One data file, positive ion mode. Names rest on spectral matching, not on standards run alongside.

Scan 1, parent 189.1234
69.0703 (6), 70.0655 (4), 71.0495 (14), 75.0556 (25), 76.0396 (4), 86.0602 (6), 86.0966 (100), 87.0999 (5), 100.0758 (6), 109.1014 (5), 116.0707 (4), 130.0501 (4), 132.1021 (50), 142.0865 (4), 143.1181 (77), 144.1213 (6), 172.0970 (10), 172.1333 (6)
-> Likely formula C8H16N2O3 ([M+H]+, ion C8H17N2O3+). Class: Carboxylic acids and derivatives. Estimated probability 0.92. Retention 0.5 min.
Annotated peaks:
- 69.0703: C5H9+
- 70.0655: C4H8N+
- 71.0495: C4H7O+
- 75.0556: C2H7N2O+
- 86.0602: C4H8NO+
- 86.0966: C5H12N+
- 100.0758: C5H10NO+
- 130.0501: C5H8NO3+
- 132.1021: C6H14NO2+
- 143.1181: C7H15N2O+
- 172.0970: C8H14NO3+
Ranked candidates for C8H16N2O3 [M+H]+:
- 0.15 Gly-Ile, CCC(C)C(NC(=O)CN)C(=O)O
- 0.12 Gly-Leu, CC(C)CC(NC(=O)CN)C(=O)O
- 0.73 not listed

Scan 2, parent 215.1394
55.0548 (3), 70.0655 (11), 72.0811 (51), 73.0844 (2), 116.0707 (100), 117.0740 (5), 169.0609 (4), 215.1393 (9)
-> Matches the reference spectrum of Valylproline. Formula C10H18N2O3, ion [M+H]+, structure CC(C)C(N)C(=O)N1CCCC1C(=O)O. Isomers are not excluded. Compound class: Organic acids and derivatives / Carboxylic acids and derivatives. Retention 0.5 min.
Annotated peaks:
- 55.0548: C4H7+
- 70.0655: C4H8N+ pyrrolinium (proline/pyrrolidine immonium)
- 72.0811: C4H10N+ valine immonium
- 116.0707: C5H10NO2+ from *N1CCCC1C(=O)O
- 215.1393: precursor

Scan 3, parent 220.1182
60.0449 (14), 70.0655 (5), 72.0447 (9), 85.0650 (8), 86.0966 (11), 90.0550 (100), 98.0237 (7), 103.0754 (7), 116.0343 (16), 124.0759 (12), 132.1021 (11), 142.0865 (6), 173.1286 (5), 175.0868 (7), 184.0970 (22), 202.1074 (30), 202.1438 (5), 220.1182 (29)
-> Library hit: pantothenic acid; C9H17NO5; [M+H]+; CC(C)(CO)C(O)C(=O)NCCC(=O)O. A positional isomer or stereoisomer could give the same spectrum. Belongs to Organooxygen compounds. Retention 0.6 min.
Annotated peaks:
- 72.0447: C3H6NO+
- 85.0650: C5H9O+
- 86.0966: C5H12N+
- 90.0550: C3H8NO2+
- 98.0237: C4H4NO2+
- 103.0754: C5H11O2+ from *C(O)C(C)(C)CO
- 116.0343: C4H6NO3+ from *C(=O)NCCC(=O)O
- 124.0759: C7H10NO+
- 142.0865: C7H12NO2+
- 184.0970: C9H14NO3+
- 202.1074: C9H16NO4+
- 220.1182: precursor

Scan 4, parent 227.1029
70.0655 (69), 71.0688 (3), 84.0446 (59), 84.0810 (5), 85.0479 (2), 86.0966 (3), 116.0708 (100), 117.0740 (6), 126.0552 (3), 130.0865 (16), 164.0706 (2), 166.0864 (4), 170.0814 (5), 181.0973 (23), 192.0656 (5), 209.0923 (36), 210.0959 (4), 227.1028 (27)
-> Level 2: PyroGlu-Pro | C10H14N2O4 | [M+H]+ | O=C1CCC(C(=O)N2CCCC2C(=O)O)N1 Stereochemistry is not determined. Class: Carboxylic acids and derivatives. Retention 0.6 min.
Annotated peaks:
- 70.0655: C4H8N+ pyrrolinium (proline/pyrrolidine immonium)
- 84.0446: C4H6NO+ from *C1CCC(=O)N1
- 84.0810: C5H10N+
- 86.0966: C5H12N+
- 116.0708: C5H10NO2+
- 126.0552: C6H8NO2+
- 164.0706: C9H10NO2+
- 166.0864: C9H12NO2+
- 181.0973: C9H13N2O2+
- 192.0656: C10H10NO3+
- 209.0923: C10H13N2O3+
- 227.1028: precursor

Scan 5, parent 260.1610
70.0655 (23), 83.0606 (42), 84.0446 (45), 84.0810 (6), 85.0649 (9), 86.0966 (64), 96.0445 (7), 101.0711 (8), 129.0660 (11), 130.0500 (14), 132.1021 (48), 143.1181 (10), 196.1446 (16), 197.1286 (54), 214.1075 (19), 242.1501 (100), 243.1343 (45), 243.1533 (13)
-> Likely formula C11H21N3O4 ([M+H]+, ion C11H22N3O4+). Class: Carboxylic acids and derivatives. Estimated probability 0.97. Retention 0.6 min.
Annotated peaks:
- 70.0655: C4H8N+
- 83.0606: C4H7N2+
- 84.0446: C4H6NO+
- 84.0810: C5H10N+
- 86.0966: C5H12N+
- 96.0445: C5H6NO+
- 101.0711: C4H9N2O+
- 129.0660: C5H9N2O2+
- 130.0500: C5H8NO3+
- 132.1021: C6H14NO2+
- 143.1181: C7H15N2O+
- 196.1446: C10H18N3O+
- 197.1286: C10H17N2O2+
- 214.1075: C10H16NO4+
- 242.1501: C11H20N3O3+
- 243.1343: C11H19N2O4+
Ranked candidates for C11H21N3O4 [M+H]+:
- 0.10 Gln-Ile, CCC(C)C(NC(=O)C(N)CCC(N)=O)C(=O)O
- 0.06 Gln-Leu, CC(C)CC(NC(=O)C(N)CCC(N)=O)C(=O)O
- 0.84 not listed

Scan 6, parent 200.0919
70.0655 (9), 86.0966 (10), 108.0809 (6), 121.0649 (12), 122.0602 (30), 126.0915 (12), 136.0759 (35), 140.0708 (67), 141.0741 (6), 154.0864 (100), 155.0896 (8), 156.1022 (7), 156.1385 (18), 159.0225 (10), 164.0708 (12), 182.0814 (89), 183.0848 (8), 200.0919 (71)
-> Ion formula probably C9H14NO4+. Estimated probability 0.89. Retention 0.6 min.
Annotated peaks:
- 70.0655: C4H8N+
- 86.0966: C5H12N+
- 108.0809: C7H10N+
- 121.0649: C8H9O+
- 122.0602: C7H8NO+
- 126.0915: C7H12NO+
- 136.0759: C8H10NO+
- 140.0708: C7H10NO2+
- 154.0864: C8H12NO2+
- 156.1022: C8H14NO2+
- 164.0708: C9H10NO2+
- 182.0814: C9H12NO3+
- 200.0919: precursor

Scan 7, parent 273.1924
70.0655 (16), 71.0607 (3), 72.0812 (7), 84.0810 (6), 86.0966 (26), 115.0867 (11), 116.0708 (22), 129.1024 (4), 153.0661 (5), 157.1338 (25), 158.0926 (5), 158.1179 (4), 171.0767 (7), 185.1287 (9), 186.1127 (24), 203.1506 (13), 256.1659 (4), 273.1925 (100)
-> Likely formula C12H24N4O3 ([M+H]+, ion C12H25N4O3+). Class: Carboxylic acids and derivatives. Estimated probability 0.74. Retention 0.6 min.
Annotated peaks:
- 70.0655: C4H8N+
- 71.0607: C3H7N2+
- 72.0812: C4H10N+
- 84.0810: C5H10N+
- 86.0966: C5H12N+
- 115.0867: C5H11N2O+
- 116.0708: C5H10NO2+
- 129.1024: C6H13N2O+
- 157.1338: C8H17N2O+
- 158.0926: C6H12N3O2+
- 158.1179: C8H16NO2+
- 171.0767: C7H11N2O3+
- 185.1287: C9H17N2O2+
- 186.1127: C9H16NO3+
- 203.1506: C8H19N4O2+
- 256.1659: C12H22N3O3+
- 273.1925: precursor
Ranked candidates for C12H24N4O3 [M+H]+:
- 0.06 CCCC(=O)NC(CCCNC(=N)N(C)C)C(=O)O (in silico)
- 0.05 CCCC(=O)NC(CCCNC(=NC)NC)C(=O)O
- 0.89 not listed

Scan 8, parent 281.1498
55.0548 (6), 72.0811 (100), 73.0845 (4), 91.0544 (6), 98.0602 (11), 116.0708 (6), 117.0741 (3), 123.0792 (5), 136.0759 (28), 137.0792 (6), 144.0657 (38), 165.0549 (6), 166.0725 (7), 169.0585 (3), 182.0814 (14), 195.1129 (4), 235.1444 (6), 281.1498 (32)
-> C14H20N2O4, [M+H]+: Val-Tyr or an isomer (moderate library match). CC(C)C(N)C(=O)NC(Cc1ccc(O)cc1)C(=O)O. Compound class: Organic acids and derivatives / Carboxylic acids and derivatives. Retention 0.6 min.
Annotated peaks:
- 55.0548: C4H7+
- 72.0811: C4H10N+
- 91.0544: C7H7+
- 136.0759: C8H10NO+
- 165.0549: C9H9O3+
- 182.0814: C9H12NO3+
- 235.1444: C13H19N2O2+
- 281.1498: precursor

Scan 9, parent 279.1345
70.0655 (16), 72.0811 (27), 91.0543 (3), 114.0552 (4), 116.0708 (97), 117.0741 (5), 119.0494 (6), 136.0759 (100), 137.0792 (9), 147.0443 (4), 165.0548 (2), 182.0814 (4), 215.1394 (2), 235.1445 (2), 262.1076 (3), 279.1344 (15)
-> [M+H]+ of tyrosyl-proline (C14H18N2O4); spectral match. NC(Cc1ccc(O)cc1)C(=O)N1CCCC1C(=O)O. Compound class: Organic acids and derivatives / Carboxylic acids and derivatives. Retention 0.6 min.
Annotated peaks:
- 70.0655: C4H8N+ pyrrolinium (proline/pyrrolidine immonium)
- 72.0811: C4H10N+
- 91.0543: C7H7+ benzyl/tropylium
- 114.0552: C5H8NO2+ from *N1CCCC1C(=O)O
- 116.0708: C5H10NO2+ from *N1CCCC1C(=O)O
- 119.0494: C8H7O+
- 136.0759: C8H10NO+ tyrosine immonium
- 147.0443: C9H7O2+
- 262.1076: C14H16NO4+
- 279.1344: precursor

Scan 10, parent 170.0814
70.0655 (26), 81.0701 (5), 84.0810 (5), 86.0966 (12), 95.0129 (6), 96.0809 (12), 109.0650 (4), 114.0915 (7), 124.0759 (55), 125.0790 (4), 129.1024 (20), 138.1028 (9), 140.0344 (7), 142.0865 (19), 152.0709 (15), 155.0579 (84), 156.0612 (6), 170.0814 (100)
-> The ion is C8H12NO3+. Estimated probability 0.99. Retention 0.6 min.
Annotated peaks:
- 70.0655: C4H8N+
- 81.0701: C6H9+
- 84.0810: C5H10N+
- 86.0966: C5H12N+
- 95.0129: C5H3O2+
- 96.0809: C6H10N+
- 109.0650: C7H9O+
- 114.0915: C6H12NO+
- 124.0759: C7H10NO+
- 140.0344: C6H6NO3+
- 142.0865: C7H12NO2+
- 152.0709: C8H10NO2+
- 155.0579: C7H9NO3+•
- 170.0814: precursor

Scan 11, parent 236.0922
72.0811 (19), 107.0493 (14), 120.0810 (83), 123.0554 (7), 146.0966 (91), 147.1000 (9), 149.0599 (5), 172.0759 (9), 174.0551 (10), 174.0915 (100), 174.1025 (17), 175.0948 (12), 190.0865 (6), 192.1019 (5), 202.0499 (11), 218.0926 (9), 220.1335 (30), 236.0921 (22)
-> Likely formula C12H13NO4 ([M+H]+, ion C12H14NO4+). Class: Carboxylic acids and derivatives. Estimated probability 0.96. Retention 0.6 min.
Annotated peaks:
- 72.0811: C4H10N+
- 107.0493: C7H7O+
- 120.0810: C8H10N+
- 146.0966: C10H12N+
- 149.0599: C9H9O2+
- 172.0759: C11H10NO+
- 174.0551: C10H8NO2+
- 174.0915: C11H12NO+
- 190.0865: C11H12NO2+
- 192.1019: C11H14NO2+
- 202.0499: C11H8NO3+
- 236.0921: precursor
Ranked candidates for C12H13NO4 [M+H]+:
- 0.14 2-(2-oxopropanoylamino)-3-phenylpropanoic acid, CC(=O)C(=O)NC(Cc1ccccc1)C(=O)O
- 0.05 2-(ethenoxycarbonylamino)-3-phenylpropanoic acid, C=COC(=O)NC(Cc1ccccc1)C(=O)O
- 0.81 not listed

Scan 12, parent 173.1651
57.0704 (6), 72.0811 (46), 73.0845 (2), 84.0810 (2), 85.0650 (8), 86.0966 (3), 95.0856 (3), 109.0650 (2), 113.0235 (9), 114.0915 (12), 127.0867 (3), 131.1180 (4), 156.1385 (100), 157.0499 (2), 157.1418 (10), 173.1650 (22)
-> Likely formula C9H20N2O ([M+H]+, ion C9H21N2O+). Class: Carboximidic acids and derivatives. Estimated probability 0.98. Retention 0.6 min.
Annotated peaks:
- 57.0704: C4H9+
- 72.0811: C4H10N+
- 85.0650: C5H9O+
- 114.0915: C6H12NO+
- 131.1180: C6H15N2O+
- 156.1385: C9H18NO+
- 173.1650: precursor

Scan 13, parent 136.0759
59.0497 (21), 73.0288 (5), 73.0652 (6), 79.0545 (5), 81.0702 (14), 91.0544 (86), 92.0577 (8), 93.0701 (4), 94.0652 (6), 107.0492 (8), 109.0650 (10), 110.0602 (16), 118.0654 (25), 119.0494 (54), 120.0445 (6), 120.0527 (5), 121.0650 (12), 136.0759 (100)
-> The ion is C8H10NO+. Possibly formed in the source. Estimated probability 1.00. Retention 0.7 min.
Annotated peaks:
- 59.0497: C3H7O+
- 79.0545: C6H7+
- 81.0702: C6H9+
- 91.0544: C7H7+
- 93.0701: C7H9+
- 94.0652: C6H8N+
- 107.0492: C7H7O+
- 109.0650: C7H9O+
- 110.0602: C6H8NO+
- 118.0654: C8H8N+
- 119.0494: C8H7O+
- 120.0445: C7H6NO+
- 136.0759: precursor

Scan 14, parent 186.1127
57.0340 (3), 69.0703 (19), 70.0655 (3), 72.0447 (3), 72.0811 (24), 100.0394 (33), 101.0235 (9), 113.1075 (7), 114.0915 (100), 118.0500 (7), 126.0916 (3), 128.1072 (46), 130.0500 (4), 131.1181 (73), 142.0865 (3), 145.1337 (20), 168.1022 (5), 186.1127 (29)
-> The ion is C9H16NO3+. Estimated probability 1.00. Retention 0.7 min.
Annotated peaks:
- 69.0703: C5H9+
- 72.0811: C4H10N+
- 100.0394: C4H6NO2+
- 101.0235: C4H5O3+
- 114.0915: C6H12NO+
- 118.0500: C4H8NO3+
- 128.1072: C7H14NO+
- 130.0500: C5H8NO3+
- 168.1022: C9H14NO2+
- 186.1127: precursor

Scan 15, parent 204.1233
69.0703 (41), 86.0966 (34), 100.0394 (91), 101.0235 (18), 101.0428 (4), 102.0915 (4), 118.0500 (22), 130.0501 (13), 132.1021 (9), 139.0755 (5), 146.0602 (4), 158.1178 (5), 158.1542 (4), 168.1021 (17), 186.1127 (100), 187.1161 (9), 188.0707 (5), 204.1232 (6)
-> The ion is C9H18NO4+. Estimated probability 1.00. Retention 0.7 min.
Annotated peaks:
- 69.0703: C5H9+
- 86.0966: C5H12N+
- 100.0394: C4H6NO2+
- 101.0235: C4H5O3+
- 118.0500: C4H8NO3+
- 130.0501: C5H8NO3+
- 132.1021: C6H14NO2+
- 139.0755: C8H11O2+
- 158.1178: C8H16NO2+
- 168.1021: C9H14NO2+
- 186.1127: C9H16NO3+
- 204.1232: precursor

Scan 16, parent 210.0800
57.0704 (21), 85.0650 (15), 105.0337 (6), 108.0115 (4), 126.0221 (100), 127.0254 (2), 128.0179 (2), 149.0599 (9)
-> Likely formula C7H15NO4S ([M+H]+, ion C7H16NO4S+). Class: Fatty Acyls. Estimated probability 0.99. Retention 0.7 min.
Annotated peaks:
- 57.0704: C4H9+
- 85.0650: C5H9O+
- 105.0337: C7H5O+
- 126.0221: C2H8NO3S+

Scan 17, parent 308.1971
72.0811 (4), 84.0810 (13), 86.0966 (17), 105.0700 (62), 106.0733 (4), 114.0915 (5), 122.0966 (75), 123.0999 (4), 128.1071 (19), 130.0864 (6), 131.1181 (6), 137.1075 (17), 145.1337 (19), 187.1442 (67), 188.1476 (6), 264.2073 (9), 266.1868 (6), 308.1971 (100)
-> The ion is C16H26N3O3+. Estimated probability 0.96. Retention 0.7 min.
Annotated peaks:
- 72.0811: C4H10N+
- 84.0810: C5H10N+
- 86.0966: C5H12N+
- 105.0700: C8H9+
- 114.0915: C6H12NO+
- 122.0966: C8H12N+
- 128.1071: C7H14NO+
- 130.0864: C6H12NO2+
- 131.1181: C6H15N2O+
- 137.1075: C8H13N2+
- 145.1337: C7H17N2O+
- 187.1442: C9H19N2O2+
- 264.2073: C15H26N3O+
- 266.1868: C14H24N3O2+
- 308.1971: precursor

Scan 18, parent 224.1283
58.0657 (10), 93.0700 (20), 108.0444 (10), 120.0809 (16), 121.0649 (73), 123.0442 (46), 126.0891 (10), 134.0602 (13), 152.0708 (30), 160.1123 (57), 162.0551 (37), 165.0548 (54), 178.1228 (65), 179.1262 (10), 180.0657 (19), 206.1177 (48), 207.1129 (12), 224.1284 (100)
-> The ion is C12H18NO3+. Class: Carboxylic acids and derivatives. Estimated probability 1.00. Retention 0.7 min.
Annotated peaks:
- 58.0657: C3H8N+
- 93.0700: C7H9+
- 108.0444: C6H6NO+
- 120.0809: C8H10N+
- 121.0649: C8H9O+
- 123.0442: C7H7O2+
- 134.0602: C8H8NO+
- 152.0708: C8H10NO2+
- 160.1123: C11H14N+
- 162.0551: C9H8NO2+
- 165.0548: C9H9O3+
- 178.1228: C11H16NO+
- 180.0657: C9H10NO3+
- 206.1177: C12H16NO2+
- 224.1284: precursor

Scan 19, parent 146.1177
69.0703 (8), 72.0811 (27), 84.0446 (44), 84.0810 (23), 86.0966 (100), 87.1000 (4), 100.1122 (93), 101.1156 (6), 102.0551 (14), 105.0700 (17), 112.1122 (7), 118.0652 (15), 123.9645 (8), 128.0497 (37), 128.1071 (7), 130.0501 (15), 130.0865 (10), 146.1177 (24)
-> The ion is C7H16NO2+. Class: Carboxylic acids and derivatives. Estimated probability 1.00. Retention 0.7 min.
Annotated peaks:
- 69.0703: C5H9+
- 72.0811: C4H10N+
- 84.0446: C4H6NO+
- 84.0810: C5H10N+
- 86.0966: C5H12N+
- 100.1122: C6H14N+
- 102.0551: C4H8NO2+
- 128.1071: C7H14NO+
- 130.0865: C6H12NO2+
- 146.1177: precursor

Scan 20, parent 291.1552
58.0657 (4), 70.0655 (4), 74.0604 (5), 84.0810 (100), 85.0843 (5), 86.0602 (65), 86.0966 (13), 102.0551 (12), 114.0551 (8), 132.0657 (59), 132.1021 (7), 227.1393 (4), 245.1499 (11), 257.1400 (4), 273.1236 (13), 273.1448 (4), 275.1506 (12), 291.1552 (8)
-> Likely formula C12H22N2O6 ([M+H]+, ion C12H23N2O6+). Class: Carboxylic acids and derivatives. Estimated probability 0.98. Retention 0.7 min.
Annotated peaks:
- 70.0655: C4H8N+
- 74.0604: C3H8NO+
- 84.0810: C5H10N+
- 86.0602: C4H8NO+
- 86.0966: C5H12N+
- 102.0551: C4H8NO2+
- 114.0551: C5H8NO2+
- 132.0657: C5H10NO3+
- 132.1021: C6H14NO2+
- 227.1393: C11H19N2O3+
- 245.1499: C11H21N2O4+
- 291.1552: precursor

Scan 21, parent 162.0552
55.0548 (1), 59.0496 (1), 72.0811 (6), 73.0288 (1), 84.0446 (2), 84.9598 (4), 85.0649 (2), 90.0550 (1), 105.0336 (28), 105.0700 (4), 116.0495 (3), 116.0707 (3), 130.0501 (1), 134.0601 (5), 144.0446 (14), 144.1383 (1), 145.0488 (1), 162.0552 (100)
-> The ion is C9H8NO2+. Estimated probability 1.00. Retention 0.7 min.
Annotated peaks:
- 105.0336: C7H5O+
- 116.0495: C8H6N+
- 134.0601: C8H8NO+
- 144.0446: C9H6NO+
- 162.0552: precursor
Ranked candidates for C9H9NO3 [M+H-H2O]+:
- 0.30 Hippuric acid, O=C(O)CNC(=O)c1ccccc1
- 0.70 not listed

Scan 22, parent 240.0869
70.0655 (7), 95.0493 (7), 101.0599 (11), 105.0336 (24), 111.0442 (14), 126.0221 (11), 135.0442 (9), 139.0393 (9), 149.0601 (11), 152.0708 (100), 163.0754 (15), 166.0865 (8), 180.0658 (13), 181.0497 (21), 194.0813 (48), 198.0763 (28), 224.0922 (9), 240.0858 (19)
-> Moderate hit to N-Acetyl-3-hydroxy-L-tyrosine, CC(=O)NC(Cc1ccc(O)c(O)c1)C(=O)O; C11H13NO5 as [M+H]+. The formula is firmer than the structure. Belongs to Organic acids and derivatives / Carboxylic acids and derivatives. Retention 0.8 min.
Annotated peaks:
- 70.0655: C4H8N+
- 135.0442: C8H7O2+
- 139.0393: C7H7O3+
- 152.0708: C8H10NO2+
- 180.0658: C9H10NO3+
- 181.0497: C9H9O4+
- 194.0813: C10H12NO3+
- 198.0763: C9H12NO4+
- 240.0858: precursor

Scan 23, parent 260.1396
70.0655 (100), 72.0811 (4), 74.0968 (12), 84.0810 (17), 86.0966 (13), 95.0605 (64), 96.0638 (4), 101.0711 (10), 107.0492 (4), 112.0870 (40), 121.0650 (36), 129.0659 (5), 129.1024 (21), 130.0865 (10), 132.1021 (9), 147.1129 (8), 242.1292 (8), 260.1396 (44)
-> Likely formula C14H17N3O2 ([M+H]+, ion C14H18N3O2+). Estimated probability 0.97. Retention 0.8 min.
Annotated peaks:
- 70.0655: C4H8N+
- 74.0968: C4H12N+
- 84.0810: C5H10N+
- 86.0966: C5H12N+
- 95.0605: C5H7N2+
- 101.0711: C4H9N2O+
- 107.0492: C7H7O+
- 112.0870: C5H10N3+
- 121.0650: C8H9O+
- 129.0659: C5H9N2O2+
- 129.1024: C6H13N2O+
- 130.0865: C6H12NO2+
- 132.1021: C6H14NO2+
- 242.1292: C14H16N3O+
- 260.1396: precursor
Ranked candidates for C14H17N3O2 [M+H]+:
- 0.19 O=C(CCc1ccccc1O)NCCc1cnc[nH]1
- 0.81 not listed

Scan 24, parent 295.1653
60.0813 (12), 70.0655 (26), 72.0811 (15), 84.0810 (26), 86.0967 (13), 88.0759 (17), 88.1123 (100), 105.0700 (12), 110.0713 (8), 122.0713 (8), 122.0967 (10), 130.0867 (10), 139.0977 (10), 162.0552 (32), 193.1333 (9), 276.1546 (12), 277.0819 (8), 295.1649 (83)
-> Likely formula C15H22N2O4 ([M+H]+, ion C15H23N2O4+). Estimated probability 0.82. Retention 0.8 min.
Annotated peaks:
- 60.0813: C3H10N+
- 70.0655: C4H8N+
- 72.0811: C4H10N+
- 84.0810: C5H10N+
- 86.0967: C5H12N+
- 88.0759: C4H10NO+
- 88.1123: C5H14N+
- 105.0700: C8H9+
- 122.0967: C8H12N+
- 130.0867: C6H12NO2+
- 162.0552: C9H8NO2+
- 193.1333: C11H17N2O+
- 295.1649: precursor

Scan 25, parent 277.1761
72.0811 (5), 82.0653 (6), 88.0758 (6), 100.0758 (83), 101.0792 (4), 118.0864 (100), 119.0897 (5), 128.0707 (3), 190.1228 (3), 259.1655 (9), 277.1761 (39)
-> Likely formula C12H24N2O5 ([M+H]+, ion C12H25N2O5+). Class: Carboxylic acids and derivatives. Estimated probability 1.00. Retention 0.8 min.
Annotated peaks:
- 72.0811: C4H10N+
- 82.0653: C5H8N+
- 88.0758: C4H10NO+
- 100.0758: C5H10NO+
- 118.0864: C5H12NO2+
- 259.1655: C12H23N2O4+
- 277.1761: precursor

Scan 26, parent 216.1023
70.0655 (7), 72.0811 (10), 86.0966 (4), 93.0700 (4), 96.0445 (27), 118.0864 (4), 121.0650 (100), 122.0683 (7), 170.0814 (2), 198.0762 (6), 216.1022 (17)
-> The ion is C13H14NO2+. Estimated probability 1.00. Retention 0.8 min.
Annotated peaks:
- 70.0655: C4H8N+
- 93.0700: C7H9+
- 96.0445: C5H6NO+
- 121.0650: C8H9O+
- 216.1022: precursor

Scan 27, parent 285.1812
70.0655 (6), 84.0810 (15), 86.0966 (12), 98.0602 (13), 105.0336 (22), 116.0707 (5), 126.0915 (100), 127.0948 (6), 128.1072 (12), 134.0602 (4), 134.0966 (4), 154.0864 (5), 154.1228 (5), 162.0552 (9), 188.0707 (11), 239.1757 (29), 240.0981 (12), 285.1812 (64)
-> The ion is C14H25N2O4+. Estimated probability 0.92. Retention 0.8 min.
Annotated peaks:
- 70.0655: C4H8N+
- 84.0810: C5H10N+
- 86.0966: C5H12N+
- 98.0602: C5H8NO+
- 105.0336: C7H5O+
- 116.0707: C5H10NO2+
- 126.0915: C7H12NO+
- 128.1072: C7H14NO+
- 134.0602: C8H8NO+
- 134.0966: C9H12N+
- 154.0864: C8H12NO2+
- 154.1228: C9H16NO+
- 239.1757: C13H23N2O2+
- 285.1812: precursor

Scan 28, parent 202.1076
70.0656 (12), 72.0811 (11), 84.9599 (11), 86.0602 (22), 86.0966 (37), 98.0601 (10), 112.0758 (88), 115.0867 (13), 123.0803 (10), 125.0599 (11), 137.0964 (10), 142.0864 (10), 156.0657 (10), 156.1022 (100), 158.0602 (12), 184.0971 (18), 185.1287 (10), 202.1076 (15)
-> The ion is C9H16NO4+. Estimated probability 1.00. Retention 0.9 min.
Annotated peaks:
- 70.0656: C4H8N+
- 72.0811: C4H10N+
- 86.0602: C4H8NO+
- 86.0966: C5H12N+
- 98.0601: C5H8NO+
- 112.0758: C6H10NO+
- 123.0803: C8H11O+
- 125.0599: C7H9O2+
- 142.0864: C7H12NO2+
- 156.0657: C7H10NO3+
- 156.1022: C8H14NO2+
- 184.0971: C9H14NO3+
- 202.1076: precursor

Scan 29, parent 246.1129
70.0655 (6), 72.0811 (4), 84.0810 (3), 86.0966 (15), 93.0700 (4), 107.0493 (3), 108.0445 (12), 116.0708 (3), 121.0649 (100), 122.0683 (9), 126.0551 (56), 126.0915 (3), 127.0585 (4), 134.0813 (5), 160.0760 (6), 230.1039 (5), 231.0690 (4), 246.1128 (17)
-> The ion is C14H16NO3+. Estimated probability 0.98. Retention 0.9 min.
Annotated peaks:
- 70.0655: C4H8N+
- 72.0811: C4H10N+
- 108.0445: C6H6NO+
- 121.0649: C8H9O+
- 126.0551: C6H8NO2+
- 160.0760: C10H10NO+
- 246.1128: precursor

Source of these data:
Sample origin: Mus musculus
MS platform: Q Exactive
Method: C18 positive mode DDA Q Exactive
Material: feces
Project: Maternal Infant Mouse Antibiotics
